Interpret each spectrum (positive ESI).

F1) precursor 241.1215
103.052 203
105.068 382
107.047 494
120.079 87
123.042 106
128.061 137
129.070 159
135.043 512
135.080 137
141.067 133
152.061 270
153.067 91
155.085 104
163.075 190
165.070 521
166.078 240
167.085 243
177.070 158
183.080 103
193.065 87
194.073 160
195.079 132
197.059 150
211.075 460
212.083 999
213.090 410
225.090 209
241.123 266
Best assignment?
The ion is best explained as C16H17O2+. Elutes at 7.9 min.
Fragment ions: 103.052 = C8H7+ | 105.068 = C8H9+ | 107.047 = C7H7O+ | 123.042 = C7H7O2+ | 129.070 = C10H9+ | 135.043 = C8H7O2+ | 135.080 = C9H11O+ | 141.067 = C11H9+ | 153.067 = C12H9+ | 155.085 = C12H11+ | 163.075 = C10H11O2+ | 165.070 = C13H9+ | 167.085 = C13H11+ | 177.070 = C14H9+ | 183.080 = C13H11O+ | 193.065 = C14H9O+ | 195.079 = C14H11O+ | 197.059 = C13H9O2+ | 211.075 = C14H11O2+ | 213.090 = C14H13O2+ | 225.090 = C15H13O2+

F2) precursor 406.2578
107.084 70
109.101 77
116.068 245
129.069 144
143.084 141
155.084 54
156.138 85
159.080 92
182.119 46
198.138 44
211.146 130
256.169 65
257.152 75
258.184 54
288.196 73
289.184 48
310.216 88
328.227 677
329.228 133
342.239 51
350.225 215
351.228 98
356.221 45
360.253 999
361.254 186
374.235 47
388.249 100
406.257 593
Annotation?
Ion C23H36NO5+, likely [M+H]+ of C23H35NO5; structure open. (p = 0.90). Elutes at 8.0 min.
Fragment ions: 107.084 = C8H11+ | 109.101 = C8H13+ | 116.068 = C5H10NO2+ | 129.069 = C10H9+ | 143.084 = C11H11+ | 155.084 = C12H11+ | 156.138 = C9H18NO+ | 159.080 = C11H11O+ | 211.146 = C16H19+ | 256.169 = C17H22NO+ | 257.152 = C17H21O2+ | 258.184 = C17H24NO+ | 288.196 = C18H26NO2+ | 310.216 = C21H28NO+ | 328.227 = C21H30NO2+ | 342.239 = C22H32NO2+ | 350.225 = C20H32NO4+ | 356.221 = C22H30NO3+ | 360.253 = C22H34NO3+ | 406.257 = precursor

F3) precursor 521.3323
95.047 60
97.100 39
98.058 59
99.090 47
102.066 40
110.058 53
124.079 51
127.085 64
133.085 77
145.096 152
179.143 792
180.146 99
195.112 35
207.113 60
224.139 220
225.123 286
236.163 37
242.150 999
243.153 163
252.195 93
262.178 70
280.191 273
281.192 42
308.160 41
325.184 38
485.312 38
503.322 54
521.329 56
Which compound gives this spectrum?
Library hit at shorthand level: *N=C(C(=O)NC1CC(O)CCNC(=O)C=CC(C)NC1=O)C(C)O with * = one 12:1 acyl chain | C27H44N4O6 | [M+H]+. Elutes at 8.1 min.
Fragment ions: 97.100 = C7H13+ | 98.058 = C5H8NO+ | 99.090 = C5H11N2+ | 127.085 = C6H11N2O+ | 145.096 = C6H13N2O2+ | 179.143 = C12H19O+ | 195.112 = C10H15N2O2+ | 236.163 = C14H22NO2+ | 252.195 = C15H26NO2+ | 262.178 = C16H24NO2+ | 308.160 = C15H22N3O4+ | 325.184 = C15H25N4O4+ | 485.312 = C27H41N4O4+ | 503.322 = C27H43N4O5+ | 521.329 = precursor

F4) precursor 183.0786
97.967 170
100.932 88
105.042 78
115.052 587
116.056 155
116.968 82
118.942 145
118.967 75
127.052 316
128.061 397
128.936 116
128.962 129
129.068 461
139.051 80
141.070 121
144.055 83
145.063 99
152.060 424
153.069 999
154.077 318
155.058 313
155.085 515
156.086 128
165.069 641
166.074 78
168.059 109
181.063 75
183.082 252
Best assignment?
Ion formula C13H11O+; adduct and structure open. (p = 0.99). Elutes at 8.1 min.
Fragment ions: 115.052 = C9H7+ | 127.052 = C10H7+ | 129.068 = C10H9+ | 145.063 = C10H9O+ | 153.069 = C12H9+ | 155.085 = C12H11+ | 165.069 = C13H9+

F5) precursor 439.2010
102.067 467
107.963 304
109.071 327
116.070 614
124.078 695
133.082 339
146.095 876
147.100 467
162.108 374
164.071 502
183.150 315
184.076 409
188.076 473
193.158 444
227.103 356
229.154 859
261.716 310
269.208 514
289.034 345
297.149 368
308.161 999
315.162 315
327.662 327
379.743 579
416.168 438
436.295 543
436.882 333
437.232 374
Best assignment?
Not annotated. Elutes at 8.0 min.

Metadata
Sample origin: Photorhabdus
Mass spectrometer: impact
Preparation in this study: Bacterial culture extracts analysed by UPLC-HRMS on a Bruker impact QTOF instrument.
Dataset: Xenorhabdus Photorhabdus GoetheUni
